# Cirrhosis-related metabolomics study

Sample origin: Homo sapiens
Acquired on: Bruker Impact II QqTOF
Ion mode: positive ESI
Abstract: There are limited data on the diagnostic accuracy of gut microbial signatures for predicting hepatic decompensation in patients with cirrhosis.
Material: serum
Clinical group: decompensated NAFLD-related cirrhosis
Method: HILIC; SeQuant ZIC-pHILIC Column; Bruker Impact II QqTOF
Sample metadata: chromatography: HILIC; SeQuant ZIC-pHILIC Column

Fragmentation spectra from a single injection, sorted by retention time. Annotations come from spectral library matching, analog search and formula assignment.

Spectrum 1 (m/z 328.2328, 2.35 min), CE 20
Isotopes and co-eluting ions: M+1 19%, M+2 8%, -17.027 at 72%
89.060 <100> (C4H9O2+)
101.060 <8> (C5H9O2+)
103.075 <19> (C5H11O2+)
115.039 <8> (C5H7O3+)
117.092 <13> (C6H13O2+)
133.087 <41> (C6H13O3+)
147.103 <20> (C7H15O3+)
177.113 <11> (C8H17O4+)
191.129 <8>
215.119 <9>
269.128 <22>
289.120 <9>
311.207 <57> (C14H31O7+ (loss of NH3))
312.210 <12>
Result: Ion C14H34NO7+, likely [M+NH4]+ of C14H30O7; structure open. Class: Organooxygen compounds. (p = 0.95).
Structure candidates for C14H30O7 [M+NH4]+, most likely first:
  OCCCOCCOCCOCCOCCOCCCO: 0.10
  OCCCOCCCOCCOCCOCCOCCO (in silico): 0.05
  CC(O)COC(C)COCCOCCOCCOCCO (in silico): 0.04
  other: 0.81

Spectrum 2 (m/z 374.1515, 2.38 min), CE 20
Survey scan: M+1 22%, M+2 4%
89.060 <17>
103.075 <2>
133.087 <11>
147.103 <4>
155.107 <2>
177.113 <3>
191.129 <2>
355.234 <7>
356.141 <48> (C20H23NO3P+ (loss of H2O))
357.144 <10>
374.151 <100> (C20H25NO4P+ precursor)
Result: Formula C20H24NO4P ([M+H]+), rings plus double bonds: 10. No structure assigned.

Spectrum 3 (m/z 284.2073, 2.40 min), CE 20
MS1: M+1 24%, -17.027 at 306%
69.070 <6> (C5H9+)
89.060 <100> (C4H9O2+)
101.059 <5> (C5H9O2+)
103.076 <27> (C5H11O2+)
107.071 <6> (C4H11O3+)
133.087 <49> (C6H13O3+)
144.066 <6>
147.103 <24> (C7H15O3+)
161.118 <6>
191.127 <10> (C9H19O4+ (loss of C3H11NO2))
201.055 <6>
267.180 <37> (C12H27O6+ (loss of NH3))
269.128 <12>
Result: Ion C12H30NO6+, likely [M+NH4]+ of C12H26O6; structure open. Class: Organooxygen compounds. (p = 0.96).
Structure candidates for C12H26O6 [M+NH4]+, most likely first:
  CC(CO)OCC(C)OCCOCCOCCO (in silico): 0.05
  CC(O)COC(C)COCCOCCOCCO (in silico): 0.05
  COCCOCCOCCOCCOC(C)CO: 0.03
  other: 0.87

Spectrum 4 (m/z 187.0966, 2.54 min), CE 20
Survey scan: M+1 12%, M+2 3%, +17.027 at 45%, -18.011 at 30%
67.054 <56> (C5H7+)
81.069 <73> (C6H9+)
95.086 <100> (C7H11+ (loss of C2H4O4))
109.101 <51> (C8H13+ (loss of CH2O4))
123.082 <99> (C8H11O+ (loss of CH2O2 + H2O))
Result: Ion C9H15O4+, likely [M+H]+ of C9H14O4; structure open. (p = 0.98)

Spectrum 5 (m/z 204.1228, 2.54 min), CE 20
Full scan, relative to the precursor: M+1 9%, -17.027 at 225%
67.054 <6> (C5H7+)
79.055 <16> (C6H7+)
81.070 <27> (C6H9+)
95.086 <67> (C7H11+)
105.071 <12> (C8H9+ (loss of CH9NO4))
123.081 <100> (C8H11O+ (loss of CH7NO3))
124.084 <8>
141.092 <20> (C8H13O2+ (loss of CH5NO2))
151.076 <17> (C9H11O2+ (loss of 2 H2O + NH3))
169.087 <25> (C9H13O3+ (loss of H2O + NH3))
187.097 <23> (C9H15O4+ (loss of NH3))
Result: The ion is C9H18NO4+. (p = 1.00)

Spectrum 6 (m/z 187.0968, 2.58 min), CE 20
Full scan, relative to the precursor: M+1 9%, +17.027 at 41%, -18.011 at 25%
67.054 <22> (C5H7+)
79.054 <20> (C6H7+)
81.070 <55> (C6H9+)
95.085 <92> (C7H11+ (loss of C2H4O4))
109.102 <17> (C8H13+ (loss of CH2O4))
123.081 <100> (C8H11O+ (loss of CH2O2 + H2O))
Result: The ion is C9H15O4+. (p = 1.00)

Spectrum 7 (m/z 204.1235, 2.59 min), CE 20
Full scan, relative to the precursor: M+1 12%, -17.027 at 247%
67.054 <5> (C5H7+)
79.054 <17> (C6H7+)
81.070 <30> (C6H9+)
95.086 <62> (C7H11+)
96.089 <4>
105.071 <12> (C8H9+ (loss of CH9NO4))
123.081 <100> (C8H11O+ (loss of CH7NO3))
124.085 <6>
141.093 <20> (C8H13O2+ (loss of CH5NO2))
151.076 <15> (C9H11O2+ (loss of 2 H2O + NH3))
169.086 <22> (C9H13O3+ (loss of H2O + NH3))
170.091 <3>
187.097 <20> (C9H15O4+ (loss of NH3))
188.101 <4>
Result: The ion is C9H18NO4+. (p = 1.00)

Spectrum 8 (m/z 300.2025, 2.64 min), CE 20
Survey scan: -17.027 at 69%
89.060 <100> (C4H9O2+ (*CCOCCO))
90.063 <5>
107.071 <4> (C4H11O3+ (*OCCOCCO))
133.087 <63> (C6H13O3+ (*CCOCCOCCO))
177.114 <14>
195.123 <4> (C8H19O5+ (*OCCOCCOCCOCCO))
283.175 <72> (C12H27O7+ (loss of NH3))
284.179 <12>
Result: [M+NH4]+ of C12H26O7: Hexaethylene glycol, OCCOCCOCCOCCOCCOCCO. Class: Organooxygen compounds. (p = 0.94).
Structure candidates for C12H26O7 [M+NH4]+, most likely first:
  Hexaethylene glycol, OCCOCCOCCOCCOCCOCCO: 0.94
  other: 0.06

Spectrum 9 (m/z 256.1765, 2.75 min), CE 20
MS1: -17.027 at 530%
89.060 <100> (C4H9O2+ (*CCOCCO))
133.087 <50> (C6H13O3+ (*CCOCCOCCO))
134.090 <4>
151.098 <5> (C6H15O4+ (*OCCOCCOCCO))
177.113 <7> (C8H17O4+ (*CCOCCOCCOCCO))
195.123 <3>
239.149 <56> (C10H23O6+ (loss of NH3))
240.152 <6>
Result: [M+NH4]+ of C10H22O6: pentaethylene glycol, OCCOCCOCCOCCOCCO. Class: Organooxygen compounds. (p = 0.91).
Structure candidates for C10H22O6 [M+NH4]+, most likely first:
  pentaethylene glycol, OCCOCCOCCOCCOCCO: 0.91
  other: 0.09

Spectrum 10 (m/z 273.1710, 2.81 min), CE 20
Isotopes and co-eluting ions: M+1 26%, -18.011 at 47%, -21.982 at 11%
81.070 <29> (C6H9+)
95.086 <44> (C7H11+)
105.070 <18> (C8H9+)
123.081 <100> (C8H11O+)
151.077 <40>
169.086 <32> (C9H13O3+)
187.097 <27> (C9H15O4+ (loss of C5H10O))
255.159 <16> (C14H23O4+ (loss of H2O))
273.168 <15> (C14H25O5+ precursor)
Result: The ion is C14H25O5+. (p = 0.99)

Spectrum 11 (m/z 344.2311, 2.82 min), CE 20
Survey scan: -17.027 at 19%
87.044 <5> (C4H7O2+)
89.060 <100> (C4H9O2+ (*CCOCCO))
90.064 <5>
103.039 <10> (C4H7O3+)
133.087 <50> (C6H13O3+ (*CCOCCOCCO))
177.113 <12> (C8H17O4+ (*CCOCCOCCOCCO))
327.201 <92> (C14H31O8+ (loss of NH3))
328.205 <13>
344.227 <5> (C14H34NO8+ precursor)
Result: [M+NH4]+ of C14H30O8: heptaethylene glycol, OCCOCCOCCOCCOCCOCCOCCO. Class: Organooxygen compounds. (p = 0.95).
Structure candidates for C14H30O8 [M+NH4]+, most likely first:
  heptaethylene glycol, OCCOCCOCCOCCOCCOCCOCCO: 0.95
  other: 0.05

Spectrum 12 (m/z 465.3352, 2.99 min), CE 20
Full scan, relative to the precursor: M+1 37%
355.261 <20>
412.286 <95> (C26H38NO3+ (loss of 2 H2O + NH3))
413.291 <28>
430.296 <100> (C26H40NO4+ (loss of H2O + NH3))
431.301 <25>
448.305 <55> (C26H42NO5+ (loss of NH3))
449.309 <20>
Result: Ion C26H45N2O5+, likely [M+NH4]+ of C26H41NO5; structure open. Class: Steroids and steroid derivatives. (p = 0.97)

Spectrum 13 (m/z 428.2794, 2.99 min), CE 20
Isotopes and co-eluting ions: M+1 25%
76.039 <7> (C2H6NO2+)
119.086 <5> (C9H11+)
335.239 <8> (C24H31O+ (loss of C2H7NO3))
353.248 <17> (C24H33O2+ (loss of C2H5NO2))
428.281 <100> (C26H38NO4+ precursor)
Result: The ion is C26H38NO4+. (p = 0.90).
Structure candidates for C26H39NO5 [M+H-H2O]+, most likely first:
  CC(CCC(=O)NCC(=O)O)C1CCC2C3C(O)CC4=CC(=O)CCC4(C)C3CCC12C: 0.11
  other: 0.89

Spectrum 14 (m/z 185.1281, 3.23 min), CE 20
81.070 <32> (C6H9+)
95.085 <35> (C7H11+ (loss of C2H6N2O2))
98.060 <46> (C5H8NO+ (loss of C4H9NO))
123.081 <37> (C8H11O+ (loss of CH6N2O))
126.092 <100> (C7H12NO+ (loss of C2H5NO))
Result: Ion C9H17N2O2+, likely [M+H]+ of C9H16N2O2; structure open. (p = 0.90).
Structure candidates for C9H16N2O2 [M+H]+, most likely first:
  N-[3-(2-oxopyrrolidin-1-yl)propyl]acetamide, CC(=O)NCCCN1CCCC1=O: 0.33
  other: 0.67

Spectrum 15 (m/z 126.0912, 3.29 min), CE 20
70.064 <97> (C4H8N+ (loss of C3H4O))
98.059 <100> (C5H8NO+ (loss of C2H4))
100.076 <82> (C5H10NO+ (loss of C2H2))
126.093 <90> (C7H12NO+ precursor)
Result: The ion is C7H12NO+. May be an in-source fragment. (p = 0.98)

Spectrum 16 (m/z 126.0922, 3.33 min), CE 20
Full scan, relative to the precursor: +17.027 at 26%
70.065 <97> (C4H8N+ (loss of C3H4O))
98.060 <78> (C5H8NO+ (loss of C2H4))
100.075 <72> (C5H10NO+ (loss of C2H2))
126.092 <100> (C7H12NO+ precursor)
Result: The ion is C7H12NO+. May be an in-source fragment. (p = 0.98)

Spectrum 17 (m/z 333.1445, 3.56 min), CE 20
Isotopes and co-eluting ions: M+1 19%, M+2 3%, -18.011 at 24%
96.044 <7> (C5H6NO+)
136.077 <10> (C8H10NO+)
148.076 <11> (C9H10NO+)
174.092 <15> (C11H12NO+)
186.092 <15> (C12H12NO+)
190.087 <7> (C11H12NO2+)
191.083 <13> (C10H11N2O2+)
215.119 <7> (C13H15N2O+)
216.101 <11> (C13H14NO2+)
231.113 <9> (C13H15N2O2+)
301.117 <8> (C16H17N2O4+ (loss of CH4O))
314.130 <13>
315.134 <21> (C17H19N2O4+ (loss of H2O))
333.145 <100> (C17H21N2O5+ precursor)
Result: Best ion formula, uncertain: C17H21N2O5+. (p = 0.52)

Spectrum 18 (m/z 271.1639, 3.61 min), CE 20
84.045 <47> (C4H6NO+)
97.101 <23> (C7H13+)
129.068 <22> (C5H9N2O2+)
130.052 <100> (C5H8NO3+)
147.077 <22> (C5H11N2O3+)
Result: Ion C13H23N2O4+, likely [M+H]+ of C13H22N2O4; structure open. Class: Carboxylic acids and derivatives. (p = 0.92)

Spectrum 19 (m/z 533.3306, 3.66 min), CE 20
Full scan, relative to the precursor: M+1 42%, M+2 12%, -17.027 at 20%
126.022 <6>
337.252 <14>
462.266 <100> (C26H40NO4S+ (loss of H9NO3))
463.272 <26>
464.267 <11>
480.279 <51> (C26H42NO5S+ (loss of 2 H2O + NH3))
481.279 <17>
498.290 <40> (C26H44NO6S+ (loss of H2O + NH3))
499.293 <10>
516.300 <51> (C26H46NO7S+ (loss of NH3))
517.305 <16>
533.328 <23> (C26H49N2O7S+ precursor)
Result: [M+NH4]+, C26H45NO7S, CC(CCC(O)=NCCS(=O)(=O)O)C1CCC2C3C(O)CC4CC(O)CCC4(C)C3CC(O)C12C, Taurocholic acid [level 2]

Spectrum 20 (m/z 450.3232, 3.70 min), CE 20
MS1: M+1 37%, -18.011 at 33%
76.039 <16> (C2H6NO2+)
158.083 <13> (C7H12NO3+)
339.268 <17> (C24H35O+)
414.302 <100> (C26H40NO3+ (loss of 2 H2O))
415.303 <28>
430.295 <16>
432.313 <47> (C26H42NO4+ (loss of H2O))
433.316 <13>
Result: Glycoursodeoxycholic acid, C26H43NO5, [M+H]+, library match (level 2). SMILES CC(CCC(=O)NCC(=O)O)C1CCC2C3C(O)CC4CC(O)CCC4(C)C3CCC12C The spectrum does not separate it from Glycohyodeoxycholic acid (CC(CCC(=O)NCC(=O)O)C1CCC2C3CC(O)C4CC(O)CCC4(C)C3CCC12C).

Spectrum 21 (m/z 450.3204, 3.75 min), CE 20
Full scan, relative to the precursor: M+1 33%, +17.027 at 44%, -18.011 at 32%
76.040 <7> (C2H6NO2+)
158.081 <6> (C7H12NO3+)
201.163 <6> (C15H21+)
339.270 <10> (C24H35O+)
414.300 <100> (C26H40NO3+ (loss of 2 H2O))
415.304 <23>
432.312 <33> (C26H42NO4+ (loss of H2O))
433.318 <10>
450.324 <8> (C26H44NO5+ precursor)
Result: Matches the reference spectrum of Glycoursodeoxycholic acid. Formula C26H43NO5, ion [M+H]+, structure C1CC(C(C)CCC(=O)NCC(=O)O)C2(C)CCC3C(C(O)CC4CC(O)CCC43C)C12. The isomer Glycohyodeoxycholic acid (CC(CCC(=O)NCC(=O)O)C1CCC2C3CC(O)C4CC(O)CCC4(C)C3CCC12C) fits about as well. Belongs to Lipids and lipid-like molecules / Steroids and steroid derivatives.

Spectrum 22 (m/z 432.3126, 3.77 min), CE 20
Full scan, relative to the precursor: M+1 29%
119.086 <96> (C9H11+)
135.081 <48> (C9H11O+)
374.153 <56>
414.301 <100> (C26H40NO3+ (loss of H2O))
415.214 <38>
Result: The ion is C26H42NO4+. May be an in-source fragment. (p = 1.00)

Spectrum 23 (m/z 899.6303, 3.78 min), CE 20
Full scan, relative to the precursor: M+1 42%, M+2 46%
89.059 <15>
414.300 <45> (C26H40NO3+)
415.302 <15>
432.312 <100> (C26H42NO4+)
433.315 <34>
450.322 <67> (C26H44NO5+)
451.322 <24>
583.256 <29>
585.277 <22>
899.639 <36> (C52H87N2O10+ precursor)
Result: Best ion formula, uncertain: C52H87N2O10+. (p = 0.66)

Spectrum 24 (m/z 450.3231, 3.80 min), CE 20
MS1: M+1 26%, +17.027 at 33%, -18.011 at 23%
76.040 <10> (C2H6NO2+)
158.081 <7> (C7H12NO3+)
201.164 <4> (C15H21+)
215.177 <4>
321.258 <5> (C24H33+)
339.267 <12> (C24H35O+)
340.275 <4>
412.284 <4>
414.300 <100> (C26H40NO3+ (loss of 2 H2O))
415.305 <28>
416.308 <6>
432.312 <35> (C26H42NO4+ (loss of H2O))
433.314 <11>
450.320 <8> (C26H44NO5+ precursor)
Result: Putatively Glycoursodeoxycholic acid (C26H43NO5, [M+H]+): CC(CCC(=O)NCC(=O)O)C1CCC2C3C(O)CC4CC(O)CCC4(C)C3CCC12C The isomer Glycohyodeoxycholic acid (CC(CCC(=O)NCC(=O)O)C1CCC2C3CC(O)C4CC(O)CCC4(C)C3CCC12C) fits about as well. (Lipids and lipid-like molecules > Steroids and steroid derivatives)

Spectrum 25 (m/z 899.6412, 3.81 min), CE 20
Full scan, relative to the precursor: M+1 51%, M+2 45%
89.059 <15>
299.139 <9> (C17H19N2O3+)
414.299 <48>
415.306 <13> (C23H43O6+)
432.311 <100> (C26H42NO4+)
433.314 <27>
450.322 <82> (C26H44NO5+)
451.327 <21>
583.253 <11>
584.264 <9>
585.269 <12>
899.632 <46> (C52H87N2O10+ precursor)
Result: The ion is C52H87N2O10+. Class: Steroids and steroid derivatives. (p = 1.00)

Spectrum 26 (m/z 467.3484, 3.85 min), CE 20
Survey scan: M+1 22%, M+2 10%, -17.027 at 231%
76.039 <4> (C2H6NO2+)
135.117 <3>
149.133 <3> (C11H17+)
201.164 <4> (C15H21+)
321.257 <4>
339.266 <12>
340.271 <4>
414.301 <100> (C26H40NO3+ (loss of 2 H2O + NH3))
415.304 <26>
416.308 <6>
432.311 <54> (C26H42NO4+ (loss of H2O + NH3))
433.315 <17>
450.322 <28> (C26H44NO5+ (loss of NH3))
451.325 <8>
Result: C26H43NO5, [M+NH4]+: Glycoursodeoxycholic acid or an isomer (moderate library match). CC(CCC(=O)NCC(=O)O)C1CCC2C3C(O)CC4CC(O)CCC4(C)C3CCC12C. Belongs to Steroids and steroid derivatives.

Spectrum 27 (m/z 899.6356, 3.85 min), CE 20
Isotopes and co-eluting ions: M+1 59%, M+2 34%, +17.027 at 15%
147.103 <4>
414.300 <53> (C26H40NO3+)
415.304 <10>
432.311 <100> (C26H42NO4+)
433.317 <29>
434.319 <6>
450.323 <72> (C26H44NO5+)
451.326 <24>
452.332 <5>
583.255 <6>
584.267 <4>
899.636 <44> (C52H87N2O10+ precursor)
Result: The ion is C52H87N2O10+. Class: Steroids and steroid derivatives. (p = 1.00)

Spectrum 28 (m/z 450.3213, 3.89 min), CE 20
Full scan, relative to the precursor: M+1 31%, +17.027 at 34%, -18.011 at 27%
76.039 <8>
158.082 <7> (C7H12NO3+)
161.133 <3> (C12H17+)
175.148 <4> (C13H19+)
201.164 <6> (C15H21+)
321.257 <6> (C24H33+)
339.268 <13> (C24H35O+)
340.272 <4>
414.301 <100> (C26H40NO3+ (loss of 2 H2O))
415.304 <28>
416.308 <5>
432.311 <40> (C26H42NO4+ (loss of H2O))
433.315 <12>
450.321 <6> (C26H44NO5+ precursor)
Result: Putatively Glycoursodeoxycholic acid (C26H43NO5, [M+H]+): OC1CCC2(C)C(C1)CC(O)C1C2CCC2(C)C(C(C)CCC(=O)NCC(=O)O)CCC12 The isomer Glycohyodeoxycholic acid (CC(CCC(=O)NCC(=O)O)C1CCC2C3CC(O)C4CC(O)CCC4(C)C3CCC12C) fits about as well. Possibly an in-source product of 26.

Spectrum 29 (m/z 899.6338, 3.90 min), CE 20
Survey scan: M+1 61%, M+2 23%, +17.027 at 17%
414.301 <42> (C26H40NO3+)
415.304 <15>
432.311 <100> (C26H42NO4+)
433.314 <30>
434.317 <4>
450.321 <81>
451.326 <23>
452.330 <4>
583.262 <3>
899.636 <50> (C52H87N2O10+ precursor)
Result: The ion is C52H87N2O10+. Class: Steroids and steroid derivatives. (p = 1.00)

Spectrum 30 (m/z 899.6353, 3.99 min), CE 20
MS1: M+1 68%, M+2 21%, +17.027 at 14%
414.301 <50> (C26H40NO3+)
415.304 <16>
432.311 <100> (C26H42NO4+)
433.315 <28>
434.320 <5>
450.322 <82> (C26H44NO5+)
451.325 <22>
452.329 <4>
899.636 <70>
Result: The ion is C52H87N2O10+. Class: Steroids and steroid derivatives. (p = 1.00)
